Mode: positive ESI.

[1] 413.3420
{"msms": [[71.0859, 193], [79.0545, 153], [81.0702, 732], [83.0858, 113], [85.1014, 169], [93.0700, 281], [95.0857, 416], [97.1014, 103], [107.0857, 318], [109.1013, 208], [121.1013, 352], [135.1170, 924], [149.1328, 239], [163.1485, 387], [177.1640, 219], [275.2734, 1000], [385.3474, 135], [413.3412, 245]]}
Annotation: Composition C28H45O2+; not identified further. Estimated probability 0.96. Retention 12.9 min.
Assigned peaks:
- m/z 413.3412 C28H45O2+ precursor
- m/z 385.3474 C27H45O+
- m/z 275.2734 C20H35+
- m/z 177.1640 C13H21+
- m/z 163.1485 C12H19+
- m/z 149.1328 C11H17+
- m/z 135.1170 C10H15+
- m/z 121.1013 C9H13+
- m/z 109.1013 C8H13+
- m/z 107.0857 C8H11+
- m/z 97.1014 C7H13+
- m/z 95.0857 C7H11+
- m/z 93.0700 C7H9+
- m/z 85.1014 C6H13+
- m/z 83.0858 C6H11+
- m/z 81.0702 C6H9+
- m/z 79.0545 C6H7+
- m/z 71.0859 C5H11+

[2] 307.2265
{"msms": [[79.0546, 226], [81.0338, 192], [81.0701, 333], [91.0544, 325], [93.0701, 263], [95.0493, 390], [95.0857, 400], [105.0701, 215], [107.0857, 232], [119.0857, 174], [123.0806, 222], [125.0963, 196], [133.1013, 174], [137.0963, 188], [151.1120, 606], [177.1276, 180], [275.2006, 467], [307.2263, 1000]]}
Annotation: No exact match. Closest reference: FA 18:3;O2 ([M+H-H2O]+ 293.2111), shifted by +14.0157 (+CH2). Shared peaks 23, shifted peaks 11. That gives C19H31O3+. Suggests one more CH2 (methylated form or homolog). Treat the relationship as a lead only. Retention 12.9 min.
Assigned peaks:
- m/z 307.2263 C19H31O3+ precursor
- m/z 275.2006 C18H27O2+
- m/z 177.1276 C12H17O+
- m/z 151.1120 C10H15O+
- m/z 137.0963 C9H13O+
- m/z 133.1013 C10H13+
- m/z 125.0963 C8H13O+
- m/z 123.0806 C8H11O+
- m/z 119.0857 C9H11+
- m/z 107.0857 C8H11+
- m/z 105.0701 C8H9+
- m/z 95.0857 C7H11+
- m/z 95.0493 C6H7O+
- m/z 93.0701 C7H9+
- m/z 91.0544 C7H7+
- m/z 81.0701 C6H9+
- m/z 81.0338 C5H5O+
- m/z 79.0546 C6H7+

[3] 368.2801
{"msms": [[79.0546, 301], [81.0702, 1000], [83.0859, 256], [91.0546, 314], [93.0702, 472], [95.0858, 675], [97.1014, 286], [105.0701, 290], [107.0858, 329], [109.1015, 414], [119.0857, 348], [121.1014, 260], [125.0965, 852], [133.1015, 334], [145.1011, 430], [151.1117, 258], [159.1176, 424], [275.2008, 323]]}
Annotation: Composition C21H38NO4+; not identified further. Estimated probability 1.00. Retention 13.0 min.
Assigned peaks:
- m/z 275.2008 C18H27O2+
- m/z 159.1176 C12H15+
- m/z 151.1117 C10H15O+
- m/z 145.1011 C11H13+
- m/z 133.1015 C10H13+
- m/z 125.0965 C8H13O+
- m/z 121.1014 C9H13+
- m/z 119.0857 C9H11+
- m/z 109.1015 C8H13+
- m/z 107.0858 C8H11+
- m/z 105.0701 C8H9+
- m/z 97.1014 C7H13+
- m/z 95.0858 C7H11+
- m/z 93.0702 C7H9+
- m/z 91.0546 C7H7+
- m/z 83.0859 C6H11+
- m/z 81.0702 C6H9+
- m/z 79.0546 C6H7+

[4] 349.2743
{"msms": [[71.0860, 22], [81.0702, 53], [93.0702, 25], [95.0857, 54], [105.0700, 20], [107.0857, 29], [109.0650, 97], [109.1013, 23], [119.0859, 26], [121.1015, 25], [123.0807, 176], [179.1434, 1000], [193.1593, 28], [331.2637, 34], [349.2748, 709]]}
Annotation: Composition C22H37O3+; not identified further. Likely class: Fatty Acyls. Estimated probability 1.00. Retention 13.0 min.
Assigned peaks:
- m/z 349.2748 C22H37O3+ precursor
- m/z 179.1434 C12H19O+
- m/z 123.0807 C8H11O+
- m/z 109.0650 C7H9O+
- m/z 95.0857 C7H11+
- m/z 81.0702 C6H9+

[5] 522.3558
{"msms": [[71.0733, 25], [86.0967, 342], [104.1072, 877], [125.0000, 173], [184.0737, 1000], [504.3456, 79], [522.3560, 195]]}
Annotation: Level 3: LPC 18:1 | C26H52NO7P | [M+H]+. Retention 13.0 min.
Assigned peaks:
- m/z 522.3560 C26H53NO7P+ precursor
- m/z 504.3456 C26H51NO6P+
- m/z 184.0737 C5H15NO4P+
- m/z 125.0000 C2H6O4P+
- m/z 104.1072 C5H14NO+
- m/z 86.0967 C5H12N+

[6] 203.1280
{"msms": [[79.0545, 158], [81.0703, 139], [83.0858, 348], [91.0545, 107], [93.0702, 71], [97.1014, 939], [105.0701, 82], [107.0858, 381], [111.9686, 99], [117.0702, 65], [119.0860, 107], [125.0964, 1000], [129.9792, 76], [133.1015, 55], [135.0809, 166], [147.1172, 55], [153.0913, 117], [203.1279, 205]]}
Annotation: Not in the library, but it fragments like Azelaic acid (O=C(O)CCCCCCCC(=O)O) offset by +14.0157 = +CH2. (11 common, 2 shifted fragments) Formula C10H18O4, [M+H]+. The formula is firmer than the structure. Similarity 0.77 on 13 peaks. Retention 13.1 min.
Assigned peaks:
- m/z 203.1279 C10H19O4+ precursor
- m/z 153.0913 C9H13O2+
- m/z 135.0809 C9H11O+
- m/z 125.0964 C8H13O+
- m/z 117.0702 C9H9+
- m/z 107.0858 C8H11+
- m/z 105.0701 C8H9+
- m/z 97.1014 C7H13+
- m/z 93.0702 C7H9+
- m/z 91.0545 C7H7+
- m/z 83.0858 C6H11+
- m/z 81.0703 C6H9+
- m/z 79.0545 C6H7+

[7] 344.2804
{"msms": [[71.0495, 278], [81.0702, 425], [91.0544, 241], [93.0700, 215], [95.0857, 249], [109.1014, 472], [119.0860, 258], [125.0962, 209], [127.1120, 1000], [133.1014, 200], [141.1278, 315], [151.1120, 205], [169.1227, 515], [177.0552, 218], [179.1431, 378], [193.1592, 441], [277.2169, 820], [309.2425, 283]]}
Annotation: Likely formula C19H34O4 ([M+NH4]+, ion C19H38NO4+). Estimated probability 0.98. Retention 13.1 min.
Assigned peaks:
- m/z 309.2425 C19H33O3+
- m/z 277.2169 C18H29O2+
- m/z 179.1431 C12H19O+
- m/z 169.1227 C10H17O2+
- m/z 151.1120 C10H15O+
- m/z 141.1278 C9H17O+
- m/z 133.1014 C10H13+
- m/z 127.1120 C8H15O+
- m/z 125.0962 C8H13O+
- m/z 119.0860 C9H11+
- m/z 109.1014 C8H13+
- m/z 95.0857 C7H11+
- m/z 93.0700 C7H9+
- m/z 91.0544 C7H7+
- m/z 81.0702 C6H9+
- m/z 71.0495 C4H7O+

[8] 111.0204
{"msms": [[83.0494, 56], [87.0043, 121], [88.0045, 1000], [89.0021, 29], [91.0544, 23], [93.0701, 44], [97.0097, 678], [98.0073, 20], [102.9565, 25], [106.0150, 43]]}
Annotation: No confident match or formula. Retention 13.1 min.

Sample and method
Source: Solanum lycopersicum
Acquired on: Q Exactive
Material: Mesocarp
Extract: methanol-water (1:1)
Method: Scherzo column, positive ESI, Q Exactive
Data set: Tomato Endophyte Positive Mode
Repository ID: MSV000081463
